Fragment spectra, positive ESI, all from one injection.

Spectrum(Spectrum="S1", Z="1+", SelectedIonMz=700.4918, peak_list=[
    (571.4730,100,"C37H63O4+"),
    (572.4761,54),
    (81.0701,22,"C6H9+"),
    (83.0858,21,"C6H11+"),
    (95.0856,21,"C7H11+"),
    (93.0700,19,"C7H9+"),
    (97.1013,18,"C7H13+"),
    (573.4832,16),
    (121.1013,14,"C9H13+"),
    (107.0857,13,"C8H11+"),
    (169.0263,12,"C4H10O5P+"),
    (135.1170,12,"C10H15+"),
    (79.0545,11,"C6H7+"),
    (109.1013,11,"C8H13+")
])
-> Ion C38H71NO8P+, likely [M+NH4]+ of C38H67O8P; structure open. Confidence 0.90. Retention time: 5.7 min.
Ranked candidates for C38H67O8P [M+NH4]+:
  CCC=CCC=CCC=CCCCCCCCC(=O)OC(COC(=O)CCCCCCCC=CCCCCCC)COP(=O)(O)OC, p=0.30
  CCC=CCC=CCC=CCC=CCCCCCCC(=O)OC(COC(=O)CCCCCCCCCCCCC)COP(=O)(O)OC, p=0.04
  CCC=CCC=CCC=CCCCCCCCC(=O)OCC(COP(=O)(O)OC)OC(=O)CCCCCCCC=CCCCCCC (in silico), p=0.03
  none of these, p=0.63

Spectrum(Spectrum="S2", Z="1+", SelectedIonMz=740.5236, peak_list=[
    (599.5037,100,"C39H67O4+"),
    (600.5071,48),
    (81.0701,42,"C6H9+"),
    (95.0856,35,"C7H11+"),
    (306.2786,32,"C20H36NO+"),
    (109.1013,18,"C8H13+"),
    (337.2735,16,"C21H37O3+"),
    (93.0700,15,"C7H9+"),
    (308.2942,14,"C20H38NO+"),
    (79.0545,11,"C6H7+"),
    (123.1169,10,"C9H15+"),
    (121.1012,10,"C9H13+"),
    (601.5106,9),
    (107.0856,8,"C8H11+")
])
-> PE 36:4, C41H74NO8P, [M+H]+; phosphatidylethanolamine by its class-specific fragments. Only the total of carbons and double bonds is known. Retention time: 5.7 min.

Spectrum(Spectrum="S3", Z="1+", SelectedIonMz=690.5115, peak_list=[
    (575.5038,100),
    (576.5073,52),
    (95.0856,34,"C7H11+"),
    (81.0701,30,"C6H9+"),
    (109.1013,20,"C8H13+"),
    (83.0858,12,"C6H11+"),
    (155.0106,11,"C3H8O5P+"),
    (85.1013,9,"C6H13+"),
    (123.1169,9,"C9H15+"),
    (577.5116,9),
    (93.0700,9,"C7H9+"),
    (97.1014,8,"C7H13+"),
    (121.1014,6,"C9H13+"),
    (107.0857,6,"C8H11+")
])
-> Composition C37H73NO8P+; not identified further. Confidence 0.96. Retention time: 5.7 min.

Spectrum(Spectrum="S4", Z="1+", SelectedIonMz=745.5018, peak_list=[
    (573.4882,100,"C37H65O4+"),
    (574.4918,51),
    (95.0856,38,"C7H11+"),
    (81.0701,32,"C6H9+"),
    (575.4999,23),
    (93.0700,22,"C7H9+"),
    (109.1013,21,"C8H13+"),
    (121.1014,15,"C9H13+"),
    (83.0866,15,"C6H11+"),
    (107.0856,14,"C8H11+"),
    (85.1014,13,"C6H13+"),
    (79.0545,12,"C6H7+"),
    (135.1169,11,"C10H15+"),
    (313.2790,10)
])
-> Ion C40H74O10P+, likely [M+H]+ of C40H73O10P; structure open. Likely class: Glycerophospholipids. Confidence 0.97. Retention time: 5.7 min.

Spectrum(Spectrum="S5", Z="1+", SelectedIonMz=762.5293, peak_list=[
    (573.4883,100,"C37H65O4+"),
    (574.4918,48),
    (95.0856,34,"C7H11+"),
    (81.0701,29,"C6H9+"),
    (93.0700,19,"C7H9+"),
    (575.5004,19),
    (109.1013,18,"C8H13+"),
    (79.0545,14,"C6H7+"),
    (121.1013,14,"C9H13+"),
    (83.0857,13,"C6H11+"),
    (85.1013,12,"C6H13+"),
    (107.0856,11,"C8H11+"),
    (135.1168,8,"C10H15+"),
    (313.2730,7,"C19H37O3+")
])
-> Fragments are those of a phosphatidylglycerol (or its isomer BMP). Mass fits PG 34:3, C40H73O10P, as [M+NH4]+. Sum composition; the individual chains are not resolved. Retention time: 5.8 min.

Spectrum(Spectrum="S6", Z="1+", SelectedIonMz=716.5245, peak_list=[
    (575.5040,100,"C37H67O4+"),
    (576.5071,49),
    (95.0856,46,"C7H11+"),
    (81.0701,41,"C6H9+"),
    (109.1013,22,"C8H13+"),
    (297.1325,19),
    (282.2839,19),
    (83.0857,16,"C6H11+"),
    (237.1124,14,"C13H17O4+"),
    (601.5158,12),
    (85.1022,12,"C6H13+"),
    (123.1170,12,"C9H15+"),
    (79.0545,10,"C6H7+"),
    (337.2739,10,"C21H37O3+")
])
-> [M+H]+ of PE 34:2, C39H74NO8P (rule-based lipid annotation). Only the total of carbons and double bonds is known. Retention time: 5.8 min.

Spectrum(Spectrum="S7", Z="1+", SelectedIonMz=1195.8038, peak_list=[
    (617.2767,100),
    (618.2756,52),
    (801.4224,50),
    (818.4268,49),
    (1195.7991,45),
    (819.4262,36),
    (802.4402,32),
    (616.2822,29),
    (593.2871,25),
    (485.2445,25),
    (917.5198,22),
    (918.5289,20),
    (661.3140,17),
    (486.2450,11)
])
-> Unknown. Retention time: 5.8 min.

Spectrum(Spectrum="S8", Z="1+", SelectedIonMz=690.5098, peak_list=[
    (575.5037,100),
    (576.5073,50),
    (95.0856,45,"C7H11+"),
    (81.0701,36,"C6H9+"),
    (109.1013,23,"C8H13+"),
    (155.0104,15,"C3H8O5P+"),
    (85.1013,14,"C6H13+"),
    (83.0857,14,"C6H11+"),
    (97.1013,10,"C7H13+"),
    (123.1167,10,"C9H15+"),
    (93.0700,9,"C7H9+"),
    (577.5131,9),
    (239.2373,7,"C16H31O+"),
    (137.1325,7,"C10H17+")
])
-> Composition C37H73NO8P+; not identified further. Confidence 0.96. Retention time: 5.8 min.

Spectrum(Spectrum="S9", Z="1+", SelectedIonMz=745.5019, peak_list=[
    (573.4882,100,"C37H65O4+"),
    (574.4917,49),
    (95.0856,42,"C7H11+"),
    (81.0701,40,"C6H9+"),
    (575.5009,29,"C37H67O4+"),
    (109.1013,24,"C8H13+"),
    (93.0700,23,"C7H9+"),
    (83.0857,17,"C6H11+"),
    (79.0545,17,"C6H7+"),
    (121.1012,16,"C9H13+"),
    (107.0856,15,"C8H11+"),
    (85.1013,14,"C6H13+"),
    (313.2789,12),
    (135.1186,11)
])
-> Ion C40H74O10P+, likely [M+H]+ of C40H73O10P; structure open. Likely class: Glycerophospholipids. Confidence 0.97. Retention time: 5.9 min.

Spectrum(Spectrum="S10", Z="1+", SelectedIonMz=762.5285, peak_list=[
    (573.4882,100,"C37H65O4+"),
    (101.0710,62),
    (574.4916,49),
    (95.0856,27,"C7H11+"),
    (81.0701,24,"C6H9+"),
    (575.5008,21,"C37H67O4+"),
    (109.1012,16,"C8H13+"),
    (93.0700,16,"C7H9+"),
    (121.1013,12,"C9H13+"),
    (79.0545,11,"C6H7+"),
    (85.1013,10,"C6H13+"),
    (83.0857,10,"C6H11+"),
    (107.0856,10,"C8H11+"),
    (135.1169,8,"C10H15+")
])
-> Level 3: PG 34:3 | C40H73O10P | [M+NH4]+. Retention time: 5.9 min.

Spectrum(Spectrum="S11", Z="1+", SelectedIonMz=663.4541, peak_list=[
    (495.2660,100,"C30H40O4P+"),
    (439.2033,63,"C26H32O4P+"),
    (551.3284,51,"C34H48O4P+"),
    (383.1409,45,"C22H24O4P+"),
    (496.2690,37),
    (607.3912,30,"C38H56O4P+ (loss of C4H8)"),
    (327.0777,28,"C18H16O4P+"),
    (552.3315,22),
    (440.2066,20),
    (608.3946,15),
    (384.1442,12),
    (663.4537,6,"C42H64O4P+ (precursor)"),
    (328.0813,5)
])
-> Tris(2,4-di-tert-butylphenyl)phosphate, C42H63O4P, [M+H]+, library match (level 2). SMILES C(C)(C)(C)c1ccc(OP(=O)(Oc2ccc(C(C)(C)C)cc2C(C)(C)C)Oc2ccc(C(C)(C)C)cc2C(C)(C)C)c(C(C)(C)C)c1. Class: Organic phosphoric acids and derivatives. Retention time: 5.9 min.

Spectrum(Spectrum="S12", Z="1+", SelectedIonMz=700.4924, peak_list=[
    (571.4727,100,"C37H63O4+"),
    (572.4758,53),
    (83.0857,18,"C6H11+"),
    (81.0701,15,"C6H9+"),
    (97.1013,15,"C7H13+"),
    (573.4835,14),
    (95.0857,14,"C7H11+"),
    (121.1012,13,"C9H13+"),
    (93.0699,12,"C7H9+"),
    (169.0262,11,"C4H10O5P+"),
    (79.0544,10,"C6H7+"),
    (107.0868,10),
    (135.1170,9,"C10H15+"),
    (111.1169,8,"C8H15+")
])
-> Ion C38H71NO8P+, likely [M+NH4]+ of C38H67O8P; structure open. Confidence 0.90. Retention time: 5.9 min.
Ranked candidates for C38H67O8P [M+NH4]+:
  CCC=CCC=CCC=CCCCCCCCC(=O)OC(COC(=O)CCCCCCCC=CCCCCCC)COP(=O)(O)OC, p=0.30
  CCC=CCC=CCC=CCC=CCCCCCCC(=O)OC(COC(=O)CCCCCCCCCCCCC)COP(=O)(O)OC, p=0.04
  CCC=CCC=CCC=CCCCCCCCC(=O)OCC(COP(=O)(O)OC)OC(=O)CCCCCCCC=CCCCCCC (in silico), p=0.03
  none of these, p=0.63

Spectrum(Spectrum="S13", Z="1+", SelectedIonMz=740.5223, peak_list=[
    (599.5037,100,"C39H67O4+"),
    (600.5071,45),
    (306.2786,44,"C20H36NO+"),
    (81.0701,42,"C6H9+"),
    (95.0856,37,"C7H11+"),
    (308.2943,33,"C20H38NO+"),
    (337.2736,23,"C21H37O3+"),
    (109.1012,20,"C8H13+"),
    (93.0699,15,"C7H9+"),
    (121.1026,10),
    (241.0746,10,"C14H11NO3+•"),
    (123.1169,10,"C9H15+"),
    (307.2820,10),
    (79.0544,10,"C6H7+")
])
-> Composition C41H75NO8P+; not identified further. Likely class: Glycerophospholipids. Confidence 1.00. Retention time: 5.9 min.

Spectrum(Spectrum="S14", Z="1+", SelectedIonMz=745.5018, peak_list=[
    (573.4894,100,"C37H65O4+"),
    (95.0856,57,"C7H11+"),
    (81.0701,55,"C6H9+"),
    (574.4910,54),
    (109.1013,36,"C8H13+"),
    (575.5010,35,"C37H67O4+"),
    (93.0700,33,"C7H9+"),
    (121.1012,28,"C9H13+"),
    (83.0858,24,"C6H11+"),
    (85.1023,24),
    (135.1187,20),
    (107.0869,20),
    (97.1024,17),
    (447.3578,17,"C25H52O4P+")
])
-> Ion C40H74O10P+, likely [M+H]+ of C40H73O10P; structure open. Confidence 0.95. Retention time: 6.0 min.

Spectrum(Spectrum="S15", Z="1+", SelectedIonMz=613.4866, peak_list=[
    (613.4834,100,"C39H65O5+ (precursor)"),
    (95.0856,72,"C7H11+"),
    (81.0701,68,"C6H9+"),
    (109.1013,55,"C8H13+"),
    (121.1013,48,"C9H13+"),
    (93.0700,46,"C7H9+"),
    (107.0856,43,"C8H11+"),
    (133.1013,42,"C10H13+"),
    (119.0856,40,"C9H11+"),
    (145.1013,37,"C11H13+"),
    (135.1169,37,"C10H15+"),
    (147.1169,36,"C11H15+"),
    (159.1170,35,"C12H15+"),
    (335.2580,32,"C21H35O3+")
])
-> Ion C39H65O5+, likely [M+H]+ of C39H64O5; structure open. Likely class: Glycerolipids. Confidence 0.96. Retention time: 6.0 min.

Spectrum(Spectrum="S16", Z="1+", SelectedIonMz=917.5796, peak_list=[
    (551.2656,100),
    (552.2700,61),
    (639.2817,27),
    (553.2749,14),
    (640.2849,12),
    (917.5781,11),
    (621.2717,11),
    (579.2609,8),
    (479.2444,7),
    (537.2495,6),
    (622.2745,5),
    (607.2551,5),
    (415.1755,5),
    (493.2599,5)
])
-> No confident match or formula. Retention time: 6.0 min.

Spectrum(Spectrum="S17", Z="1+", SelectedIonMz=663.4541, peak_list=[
    (495.2662,100,"C30H40O4P+"),
    (439.2035,63,"C26H32O4P+"),
    (551.3288,61,"C34H48O4P+"),
    (383.1411,41,"C22H24O4P+"),
    (607.3917,37,"C38H56O4P+ (loss of C4H8)"),
    (496.2695,37),
    (552.3321,27),
    (327.0780,23,"C18H16O4P+"),
    (440.2071,19),
    (608.3949,18),
    (384.1450,10),
    (663.4540,8,"C42H64O4P+ (precursor)"),
    (497.2711,5)
])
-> Level 2: Tris(2,4-di-tert-butylphenyl)phosphate | C42H63O4P | [M+H]+ | CC(C)(C)c1ccc(OP(=O)(Oc2ccc(C(C)(C)C)cc2C(C)(C)C)Oc2ccc(C(C)(C)C)cc2C(C)(C)C)c(C(C)(C)C)c1 No standard was run, so an isomer is possible. Belongs to Organic phosphoric acids and derivatives. Retention time: 6.0 min.

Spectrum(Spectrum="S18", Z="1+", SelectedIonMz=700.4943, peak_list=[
    (571.4727,100,"C37H63O4+"),
    (572.4762,53),
    (83.0857,23,"C6H11+"),
    (97.1013,23,"C7H13+"),
    (93.0700,22,"C7H9+"),
    (95.0857,19,"C7H11+"),
    (81.0701,18,"C6H9+"),
    (573.4827,17),
    (169.0262,15,"C4H10O5P+"),
    (121.1015,14,"C9H13+"),
    (135.1170,13,"C10H15+"),
    (79.0545,13,"C6H7+"),
    (107.0857,13,"C8H11+"),
    (109.1011,10,"C8H13+")
])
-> Ion C38H71NO8P+, likely [M+NH4]+ of C38H67O8P; structure open. Confidence 0.90. Retention time: 6.0 min.
Ranked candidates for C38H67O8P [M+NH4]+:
  CCC=CCC=CCC=CCCCCCCCC(=O)OC(COC(=O)CCCCCCCC=CCCCCCC)COP(=O)(O)OC, p=0.30
  CCC=CCC=CCC=CCC=CCCCCCCC(=O)OC(COC(=O)CCCCCCCCCCCCC)COP(=O)(O)OC, p=0.04
  CCC=CCC=CCC=CCCCCCCCC(=O)OCC(COP(=O)(O)OC)OC(=O)CCCCCCCC=CCCCCCC (in silico), p=0.03
  none of these, p=0.63

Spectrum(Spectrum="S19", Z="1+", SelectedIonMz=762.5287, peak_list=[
    (573.4882,100,"C37H65O4+"),
    (574.4915,49),
    (101.0710,30),
    (95.0856,27,"C7H11+"),
    (81.0701,24,"C6H9+"),
    (575.5018,19,"C37H67O4+"),
    (93.0700,17,"C7H9+"),
    (109.1013,16,"C8H13+"),
    (83.0857,12,"C6H11+"),
    (121.1013,11,"C9H13+"),
    (85.1013,11,"C6H13+"),
    (79.0545,11,"C6H7+"),
    (107.0856,9,"C8H11+"),
    (135.1169,7,"C10H15+")
])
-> Level 3: PG 34:3 | C40H73O10P | [M+NH4]+. Sum composition; the individual chains are not resolved. Retention time: 6.0 min.

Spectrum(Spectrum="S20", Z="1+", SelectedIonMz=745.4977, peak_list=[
    (573.4877,100,"C37H65O4+"),
    (574.4908,47),
    (95.0857,45,"C7H11+"),
    (81.0701,43,"C6H9+"),
    (575.5012,28,"C37H67O4+"),
    (93.0700,23,"C7H9+"),
    (109.1011,22,"C8H13+"),
    (121.1013,18,"C9H13+"),
    (83.0857,18,"C6H11+"),
    (437.1280,17),
    (79.0545,15,"C6H7+"),
    (85.1014,15,"C6H13+"),
    (107.0859,14,"C8H11+"),
    (97.1012,12,"C7H13+")
])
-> Ion C40H74O10P+, likely [M+H]+ of C40H73O10P; structure open. Likely class: Glycerophospholipids. Confidence 0.95. Retention time: 6.1 min.

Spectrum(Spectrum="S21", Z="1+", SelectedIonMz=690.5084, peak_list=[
    (575.5041,100),
    (576.5080,49),
    (81.0701,42,"C6H9+"),
    (95.0856,41,"C7H11+"),
    (83.0858,24,"C6H11+"),
    (109.1013,23,"C8H13+"),
    (85.1014,15,"C6H13+"),
    (123.1170,14,"C9H15+"),
    (155.0103,13,"C3H8O5P+"),
    (121.1028,12),
    (79.0553,12,"C6H7+"),
    (93.0709,11,"C7H9+"),
    (97.1023,10),
    (107.0867,9)
])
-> Composition C37H73NO8P+; not identified further. Confidence 0.96. Retention time: 6.1 min.

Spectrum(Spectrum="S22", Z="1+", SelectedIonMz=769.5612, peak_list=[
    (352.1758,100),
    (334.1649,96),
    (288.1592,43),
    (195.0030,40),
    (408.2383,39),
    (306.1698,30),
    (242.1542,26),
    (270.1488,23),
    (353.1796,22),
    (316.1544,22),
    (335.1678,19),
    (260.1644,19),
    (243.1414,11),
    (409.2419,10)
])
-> Unknown. Retention time: 6.1 min.

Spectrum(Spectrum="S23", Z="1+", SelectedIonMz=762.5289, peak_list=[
    (573.4882,100,"C37H65O4+"),
    (574.4919,48),
    (95.0856,29,"C7H11+"),
    (81.0701,25,"C6H9+"),
    (575.5010,23,"C37H67O4+"),
    (93.0700,17,"C7H9+"),
    (109.1012,13,"C8H13+"),
    (121.1013,11,"C9H13+"),
    (83.0866,10,"C6H11+"),
    (85.1014,10,"C6H13+"),
    (79.0552,10,"C6H7+"),
    (107.0856,9,"C8H11+"),
    (135.1169,8,"C10H15+"),
    (313.2736,7,"C19H37O3+")
])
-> Level 3: PG 34:3 | C40H73O10P | [M+NH4]+. Only the total of carbons and double bonds is known. Retention time: 6.1 min.

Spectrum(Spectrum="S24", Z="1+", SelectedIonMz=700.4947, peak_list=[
    (571.4731,100,"C37H63O4+"),
    (572.4758,51),
    (573.4862,28,"C37H65O4+"),
    (83.0857,23,"C6H11+"),
    (95.0857,22,"C7H11+"),
    (93.0700,22,"C7H9+"),
    (81.0701,21,"C6H9+"),
    (97.1014,19,"C7H13+"),
    (79.0545,17,"C6H7+"),
    (169.0265,14,"C4H10O5P+"),
    (107.0857,14,"C8H11+"),
    (121.1016,13,"C9H13+"),
    (109.1013,12,"C8H13+"),
    (135.1171,9,"C10H15+")
])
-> Ion C38H71NO8P+, likely [M+NH4]+ of C38H67O8P; structure open. Confidence 0.90. Retention time: 6.1 min.
Ranked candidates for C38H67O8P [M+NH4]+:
  CCC=CCC=CCC=CCCCCCCCC(=O)OC(COC(=O)CCCCCCCC=CCCCCCC)COP(=O)(O)OC, p=0.30
  CCC=CCC=CCC=CCC=CCCCCCCC(=O)OC(COC(=O)CCCCCCCCCCCCC)COP(=O)(O)OC, p=0.04
  CCC=CCC=CCC=CCCCCCCCC(=O)OCC(COP(=O)(O)OC)OC(=O)CCCCCCCC=CCCCCCC (in silico), p=0.03
  none of these, p=0.63

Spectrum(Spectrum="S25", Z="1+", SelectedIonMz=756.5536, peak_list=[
    (184.0735,100,"C5H15NO4P+"),
    (599.5041,14,"C39H67O4+"),
    (86.0966,11,"C5H12N+"),
    (600.5070,9),
    (81.0709,8,"C6H9+"),
    (95.0856,6,"C7H11+"),
    (125.0014,5),
    (185.0768,5)
])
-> PC 34:3, C42H78NO8P, [M+H]+; phosphatidylcholine by its class-specific fragments. Only the total of carbons and double bonds is known. Retention time: 6.2 min.

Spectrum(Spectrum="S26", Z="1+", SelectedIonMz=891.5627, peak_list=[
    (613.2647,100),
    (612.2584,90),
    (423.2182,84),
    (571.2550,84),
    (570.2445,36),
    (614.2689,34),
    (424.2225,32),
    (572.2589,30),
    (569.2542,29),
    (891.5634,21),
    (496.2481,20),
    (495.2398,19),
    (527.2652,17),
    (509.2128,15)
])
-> Not annotated. Retention time: 6.2 min.

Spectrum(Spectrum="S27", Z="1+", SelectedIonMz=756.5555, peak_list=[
    (184.0735,100,"C5H15NO4P+"),
    (599.5036,35,"C39H67O4+"),
    (600.5076,21),
    (81.0701,12,"C6H9+"),
    (86.0966,10,"C5H12N+"),
    (95.0857,10,"C7H11+"),
    (169.0264,7,"C4H10O5P+"),
    (185.0770,6),
    (125.0000,6,"C2H6O4P+"),
    (109.1013,6,"C8H13+"),
    (601.5096,5),
    (117.0910,4,"C6H13O2+"),
    (102.0677,4)
])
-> phosphatidylcholine; PC 34:3; C42H78NO8P; [M+H]+. Sum composition; the individual chains are not resolved. Retention time: 6.3 min.

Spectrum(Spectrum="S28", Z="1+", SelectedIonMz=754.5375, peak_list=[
    (184.0735,100,"C5H15NO4P+"),
    (599.5034,81,"C39H67O4+"),
    (81.0701,36,"C6H9+"),
    (95.0856,30,"C7H11+"),
    (597.4886,26),
    (600.5087,17),
    (109.1012,15,"C8H13+"),
    (169.0287,14),
    (598.4922,14),
    (93.0710,12),
    (156.9638,12),
    (86.0966,10,"C5H12N+"),
    (475.2218,9),
    (121.1029,9)
])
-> phosphatidylcholine; PC 34:4; C42H76NO8P; [M+H]+. Retention time: 6.3 min.

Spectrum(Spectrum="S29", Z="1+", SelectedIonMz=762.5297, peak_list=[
    (573.4885,100,"C37H65O4+"),
    (574.4917,46),
    (95.0857,33,"C7H11+"),
    (81.0702,28,"C6H9+"),
    (575.5021,25,"C37H67O4+"),
    (93.0700,17,"C7H9+"),
    (109.1014,15,"C8H13+"),
    (121.1012,13,"C9H13+"),
    (101.0712,12),
    (335.2578,11,"C21H35O3+"),
    (79.0545,11,"C6H7+"),
    (83.0857,10,"C6H11+"),
    (135.1171,10,"C10H15+"),
    (85.1014,10,"C6H13+")
])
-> Fragments are those of a phosphatidylglycerol (or its isomer BMP). Mass fits PG 34:3, C40H73O10P, as [M+NH4]+. Retention time: 6.3 min.

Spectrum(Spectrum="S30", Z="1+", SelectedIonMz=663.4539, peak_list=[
    (551.3290,100,"C34H48O4P+"),
    (495.2657,75,"C30H40O4P+"),
    (177.0549,72),
    (607.3915,60,"C38H56O4P+ (loss of C4H8)"),
    (439.2046,57,"C26H32O4P+"),
    (663.4529,40,"C42H64O4P+ (precursor)"),
    (552.3311,38),
    (383.1401,30,"C22H24O4P+"),
    (496.2695,29),
    (327.0777,25,"C18H16O4P+"),
    (608.3928,24),
    (440.2089,20),
    (145.0305,18),
    (262.2555,6)
])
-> Formula C42H63O4P, ion [M+H]+. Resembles Tris(2,4-di-tert-butylphenyl)phosphate (CC(C)(C)c1ccc(OP(=O)(Oc2ccc(C(C)(C)C)cc2C(C)(C)C)Oc2ccc(C(C)(C)C)cc2C(C)(C)C)c(C(C)(C)C)c1) but not peak for peak; possibly an isomer. Retention time: 6.3 min.

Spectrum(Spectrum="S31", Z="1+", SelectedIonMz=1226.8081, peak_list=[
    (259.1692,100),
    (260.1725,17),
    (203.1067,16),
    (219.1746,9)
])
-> Not annotated. Retention time: 6.5 min.

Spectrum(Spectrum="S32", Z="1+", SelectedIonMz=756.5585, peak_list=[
    (184.0734,100,"C5H15NO4P+"),
    (599.5029,33,"C39H67O4+"),
    (600.5072,21),
    (81.0700,14,"C6H9+"),
    (95.0856,12,"C7H11+"),
    (86.0966,9,"C5H12N+"),
    (169.0262,6,"C4H10O5P+"),
    (185.0772,6),
    (601.5103,6),
    (109.1011,5,"C8H13+"),
    (156.9638,5),
    (125.0000,5,"C2H6O4P+"),
    (117.0912,5,"C6H13O2+"),
    (93.0699,5,"C7H9+")
])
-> [M+H]+ of PC 34:3, C42H78NO8P (rule-based lipid annotation). Retention time: 6.5 min.

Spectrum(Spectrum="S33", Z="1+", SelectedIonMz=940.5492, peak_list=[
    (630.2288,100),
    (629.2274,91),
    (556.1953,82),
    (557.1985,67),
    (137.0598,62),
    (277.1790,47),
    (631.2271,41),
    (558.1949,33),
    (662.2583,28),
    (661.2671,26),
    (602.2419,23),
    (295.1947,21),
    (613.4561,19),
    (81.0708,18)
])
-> No confident match or formula. Retention time: 6.5 min.

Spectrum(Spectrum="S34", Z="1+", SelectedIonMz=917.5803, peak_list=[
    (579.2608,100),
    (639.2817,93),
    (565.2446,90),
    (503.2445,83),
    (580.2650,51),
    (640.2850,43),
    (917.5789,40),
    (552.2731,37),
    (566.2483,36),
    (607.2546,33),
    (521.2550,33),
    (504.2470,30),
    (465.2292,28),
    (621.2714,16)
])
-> No confident match or formula. Retention time: 6.5 min.

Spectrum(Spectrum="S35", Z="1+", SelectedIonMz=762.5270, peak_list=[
    (573.4879,100,"C37H65O4+"),
    (574.4910,48),
    (95.0856,29,"C7H11+"),
    (575.5008,29,"C37H67O4+"),
    (81.0701,20,"C6H9+"),
    (109.1015,14,"C8H13+"),
    (120.9675,12),
    (121.1014,11,"C9H13+"),
    (93.0708,11,"C7H9+"),
    (117.0923,10),
    (79.0551,10,"C6H7+"),
    (83.0865,9,"C6H11+"),
    (107.0865,9,"C8H11+"),
    (102.0686,8)
])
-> Lipid: PG 34:3 (C40H73O10P, [M+NH4]+). Only the total of carbons and double bonds is known. Retention time: 6.7 min.

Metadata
Species: Zea mays
Mass spectrometer: Q-Exactive
Study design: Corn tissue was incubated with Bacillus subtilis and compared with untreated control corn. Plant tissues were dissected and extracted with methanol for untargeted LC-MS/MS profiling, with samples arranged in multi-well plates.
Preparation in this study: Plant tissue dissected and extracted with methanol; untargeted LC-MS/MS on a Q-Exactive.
Extract: methanol
Treatment: untreated control
Material: corn plant tissue
Project: Corn-Bacillus Interaction V
